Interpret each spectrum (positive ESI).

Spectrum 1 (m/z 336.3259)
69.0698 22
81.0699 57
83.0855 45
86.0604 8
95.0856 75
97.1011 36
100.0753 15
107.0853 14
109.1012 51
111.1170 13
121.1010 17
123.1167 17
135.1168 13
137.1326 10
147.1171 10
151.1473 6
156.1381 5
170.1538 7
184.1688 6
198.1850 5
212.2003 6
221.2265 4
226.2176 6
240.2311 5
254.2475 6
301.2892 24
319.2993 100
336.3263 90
C22H42NO+; most likely C22H41NO as [M+H]+. No structure assigned. tR 16.7 min.
Assigned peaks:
- m/z 336.3263 C22H42NO+ precursor
- m/z 319.2993 C22H39O+ loss of NH3
- m/z 301.2892 C22H37+ loss of H2O + NH3
- m/z 254.2475 C16H32NO+ loss of C6H10
- m/z 240.2311 C15H30NO+ loss of C7H12
- m/z 226.2176 C14H28NO+
- m/z 221.2265 C16H29+
- m/z 212.2003 C13H26NO+
- m/z 198.1850 C12H24NO+
- m/z 184.1688 C11H22NO+
- m/z 170.1538 C10H20NO+
- m/z 156.1381 C9H18NO+
- m/z 151.1473 C11H19+
- m/z 147.1171 C11H15+
- m/z 137.1326 C10H17+
- m/z 135.1168 C10H15+
- m/z 123.1167 C9H15+
- m/z 121.1010 C9H13+
- m/z 111.1170 C8H15+
- m/z 109.1012 C8H13+
- m/z 107.0853 C8H11+
- m/z 100.0753 C5H10NO+
- m/z 97.1011 C7H13+
- m/z 95.0856 C7H11+
- m/z 86.0604 C4H8NO+
- m/z 83.0855 C6H11+
- m/z 81.0699 C6H9+
- m/z 69.0698 C5H9+

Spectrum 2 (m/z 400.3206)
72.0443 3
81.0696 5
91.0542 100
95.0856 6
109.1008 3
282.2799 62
Level 4: C26H41NO2 | [M+H]+. tR 17.2 min.
Assigned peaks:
- m/z 282.2799 C18H36NO+
- m/z 95.0856 C7H11+
- m/z 91.0542 C7H7+
- m/z 81.0696 C6H9+

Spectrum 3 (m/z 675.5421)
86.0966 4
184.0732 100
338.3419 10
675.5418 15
C37H76N2O6P+; most likely C37H75N2O6P as [M+H]+. No structure assigned. tR 17.7 min.
Assigned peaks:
- m/z 675.5418 C37H76N2O6P+ precursor
- m/z 338.3419 C22H44NO+
- m/z 184.0732 C5H15NO4P+
- m/z 86.0966 C5H12N+

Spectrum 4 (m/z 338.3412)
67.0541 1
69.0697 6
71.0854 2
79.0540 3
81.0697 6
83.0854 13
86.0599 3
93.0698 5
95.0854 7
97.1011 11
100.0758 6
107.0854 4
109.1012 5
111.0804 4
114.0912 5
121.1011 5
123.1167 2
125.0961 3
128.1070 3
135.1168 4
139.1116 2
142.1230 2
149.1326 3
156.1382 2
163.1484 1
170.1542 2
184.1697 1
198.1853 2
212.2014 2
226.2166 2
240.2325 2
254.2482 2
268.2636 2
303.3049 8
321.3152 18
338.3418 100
The ion is C22H44NO+. Likely class: Fatty Acyls. tR 17.7 min.
Assigned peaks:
- m/z 338.3418 C22H44NO+ precursor
- m/z 321.3152 C22H41O+ loss of NH3
- m/z 303.3049 C22H39+ loss of H2O + NH3
- m/z 268.2636 C17H34NO+ loss of C5H10
- m/z 254.2482 C16H32NO+ loss of C6H12
- m/z 240.2325 C15H30NO+ loss of C7H14
- m/z 226.2166 C14H28NO+
- m/z 212.2014 C13H26NO+
- m/z 198.1853 C12H24NO+
- m/z 184.1697 C11H22NO+
- m/z 170.1542 C10H20NO+
- m/z 163.1484 C12H19+
- m/z 156.1382 C9H18NO+
- m/z 149.1326 C11H17+
- m/z 142.1230 C8H16NO+
- m/z 139.1116 C9H15O+
- m/z 135.1168 C10H15+
- m/z 128.1070 C7H14NO+
- m/z 125.0961 C8H13O+
- m/z 123.1167 C9H15+
- m/z 121.1011 C9H13+
- m/z 114.0912 C6H12NO+
- m/z 111.0804 C7H11O+
- m/z 109.1012 C8H13+
- m/z 107.0854 C8H11+
- m/z 100.0758 C5H10NO+
- m/z 97.1011 C7H13+
- m/z 95.0854 C7H11+
- m/z 93.0698 C7H9+
- m/z 86.0599 C4H8NO+
- m/z 83.0854 C6H11+
- m/z 81.0697 C6H9+
- m/z 79.0540 C6H7+
- m/z 71.0854 C5H11+
- m/z 69.0697 C5H9+
- m/z 67.0541 C5H7+

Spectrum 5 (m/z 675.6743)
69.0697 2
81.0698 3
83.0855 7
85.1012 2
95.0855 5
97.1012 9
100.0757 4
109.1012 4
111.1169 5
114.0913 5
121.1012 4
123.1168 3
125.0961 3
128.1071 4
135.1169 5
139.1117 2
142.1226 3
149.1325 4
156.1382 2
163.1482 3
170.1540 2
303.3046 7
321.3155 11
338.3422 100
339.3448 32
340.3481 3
The ion is C44H87N2O2+. Likely class: Fatty Acyls. tR 17.7 min.
Assigned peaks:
- m/z 338.3422 C22H44NO+
- m/z 321.3155 C22H41O+
- m/z 303.3046 C22H39+
- m/z 149.1325 C11H17+
- m/z 135.1169 C10H15+
- m/z 114.0913 C6H12NO+
- m/z 111.1169 C8H15+
- m/z 109.1012 C8H13+
- m/z 97.1012 C7H13+
- m/z 95.0855 C7H11+
- m/z 83.0855 C6H11+

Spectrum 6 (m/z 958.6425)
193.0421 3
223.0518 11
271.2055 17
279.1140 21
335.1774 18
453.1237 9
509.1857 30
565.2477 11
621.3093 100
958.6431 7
Not annotated. tR 18.0 min.

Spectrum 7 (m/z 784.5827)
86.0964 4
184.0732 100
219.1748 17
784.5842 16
C44H83NO8P+; most likely C44H82NO8P as [M+H]+. No structure assigned. Likely class: Glycerophospholipids. tR 18.8 min.
Assigned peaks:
- m/z 784.5842 C44H83NO8P+ precursor
- m/z 219.1748 C15H23O+
- m/z 184.0732 C5H15NO4P+
- m/z 86.0964 C5H12N+

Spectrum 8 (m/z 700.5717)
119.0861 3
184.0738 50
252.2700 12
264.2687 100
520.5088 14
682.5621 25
hexosylceramide; HexCer 18:1;O2/16:0; C40H77NO8; [M+H]+. tR 19.2 min.
Assigned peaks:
- m/z 682.5621 C40H76NO7+ loss of H2O
- m/z 520.5088 C34H66NO2+
- m/z 264.2687 C18H34N+
- m/z 252.2700 C17H34N+

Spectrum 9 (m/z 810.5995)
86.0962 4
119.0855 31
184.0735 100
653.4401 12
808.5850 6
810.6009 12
PC 38:4, C46H84NO8P, [M+H]+; phosphatidylcholine by its class-specific fragments. tR 19.3 min.
Assigned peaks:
- m/z 810.6009 C46H85NO8P+ precursor
- m/z 653.4401 C36H64NO7P+•
- m/z 184.0735 C5H15NO4P+
- m/z 119.0855 C9H11+

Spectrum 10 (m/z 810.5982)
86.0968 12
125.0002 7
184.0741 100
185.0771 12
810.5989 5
Lipid: PC 38:4 (C46H84NO8P, [M+H]+). Sum composition; the individual chains are not resolved. tR 19.7 min.
Assigned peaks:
- m/z 810.5989 C46H85NO8P+ precursor
- m/z 184.0741 C5H15NO4P+
- m/z 125.0002 C2H6O4P+
- m/z 86.0968 C5H12N+

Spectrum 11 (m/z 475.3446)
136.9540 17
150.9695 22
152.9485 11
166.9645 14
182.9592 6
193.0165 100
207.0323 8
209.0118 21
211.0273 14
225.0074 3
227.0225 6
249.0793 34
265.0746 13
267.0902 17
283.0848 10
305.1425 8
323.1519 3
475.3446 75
No annotation. tR 20.0 min.

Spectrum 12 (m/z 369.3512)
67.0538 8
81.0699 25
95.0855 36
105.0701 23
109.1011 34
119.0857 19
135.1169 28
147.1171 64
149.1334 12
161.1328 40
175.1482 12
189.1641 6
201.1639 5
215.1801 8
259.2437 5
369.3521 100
The ion is C27H45+. Likely class: Steroids and steroid derivatives. tR 20.2 min.
Assigned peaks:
- m/z 369.3521 C27H45+ precursor
- m/z 259.2437 C19H31+
- m/z 215.1801 C16H23+
- m/z 201.1639 C15H21+
- m/z 189.1641 C14H21+
- m/z 175.1482 C13H19+
- m/z 161.1328 C12H17+
- m/z 149.1334 C11H17+
- m/z 147.1171 C11H15+
- m/z 135.1169 C10H15+
- m/z 119.0857 C9H11+
- m/z 109.1011 C8H13+
- m/z 105.0701 C8H9+
- m/z 95.0855 C7H11+
- m/z 81.0699 C6H9+
- m/z 67.0538 C5H7+

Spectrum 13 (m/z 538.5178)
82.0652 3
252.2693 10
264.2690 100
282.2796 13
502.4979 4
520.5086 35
Fragments are those of a ceramide. Mass fits Cer 18:1;O2/16:0, C34H67NO3, as [M+H]+. tR 21.1 min.
Assigned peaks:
- m/z 520.5086 C34H66NO2+ loss of H2O
- m/z 282.2796 C18H36NO+
- m/z 264.2690 C18H34N+
- m/z 252.2693 C17H34N+

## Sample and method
Organism or sample type: Mus musculus
Mass spectrometer: impact II
Preparation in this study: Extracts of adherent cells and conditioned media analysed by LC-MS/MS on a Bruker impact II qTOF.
Time: 24 h post exposure
Treatment: exposed to B. thailandensis
Strain: RAW264.7
Dose: MOI 200
Material: conditioned medium
Project: Burkholderia thailandensis-exposed Murine Airway Epithelial and Murine Macrophage Cells and Monocultures
Accession: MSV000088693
